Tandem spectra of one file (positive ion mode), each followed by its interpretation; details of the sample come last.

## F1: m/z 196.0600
103.0531 [62]  108.0440 [894](C6H6NO+ (C3H4O3 lost))  109.0304 [57]  109.0487 [41]  110.0593 [69](C6H8NO+ (C3H2O3 lost))
120.0811 [58]  122.0594 [97]  136.0388 [1000](C7H6NO2+ (C2H4O2 lost))  137.0408 [123]  150.0529 [69](C8H8NO2+ (CH2O2 lost))
152.0708 [44](C8H10NO2+ (CO2 lost))  160.0419 [44]  178.0494 [536](C9H8NO3+ (H2O lost))  179.0524 [105]
Interpretation: C9H9NO4, [M+H]+: N-Acetyl Mesalazine or an isomer (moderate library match). CC(=O)Nc1ccc(O)c(C(=O)O)c1. Retention time: 1.4 min.

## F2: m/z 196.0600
108.0442 [882](C6H6NO+ (C3H4O3 lost))  109.0467 [53]  136.0386 [1000](C7H6NO2+ (C2H4O2 lost))  137.0420 [96]  150.0535 [59](C8H8NO2+ (CH2O2 lost))
178.0496 [302](C9H8NO3+ (H2O lost))  179.0531 [43]
Interpretation: [M+H]+ of C9H9NO4. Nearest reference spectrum N-Acetyl Mesalazine, CC(=O)Nc1ccc(O)c(C(=O)O)c1; the fit is partial, so an isomer is as likely. Compound class: Benzene and substituted derivatives. Retention time: 1.4 min.

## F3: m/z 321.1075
110.0681 [130]  120.0808 [226](C8H10N+)  127.0843 [138]  130.0860 [147](C6H12NO2+)  146.0592 [135](C9H8NO+)
172.1184 [134]  175.0859 [122](C10H11N2O+)  211.0031 [134]  215.0813 [182](C12H11N2O2+)  239.0737 [123]
241.0965 [120](C14H13N2O2+ (CH4O4 lost))  243.0720 [132]  257.0926 [241](C14H13N2O3+ (CH2O2 + H2O lost))  275.0992 [145](C14H15N2O4+ (CH2O2 lost))  285.0854 [935](C15H13N2O4+ (2 H2O lost))
301.1188 [222]  303.0966 [1000](C15H15N2O5+ (H2O lost))  304.1017 [278]
Interpretation: Best ion formula, uncertain: C15H17N2O6+. Confidence 0.79. Retention time: 1.4 min.

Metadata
The study covers: Homo sapiens, Rattus norvegicus
Instrument: maXis
Preparation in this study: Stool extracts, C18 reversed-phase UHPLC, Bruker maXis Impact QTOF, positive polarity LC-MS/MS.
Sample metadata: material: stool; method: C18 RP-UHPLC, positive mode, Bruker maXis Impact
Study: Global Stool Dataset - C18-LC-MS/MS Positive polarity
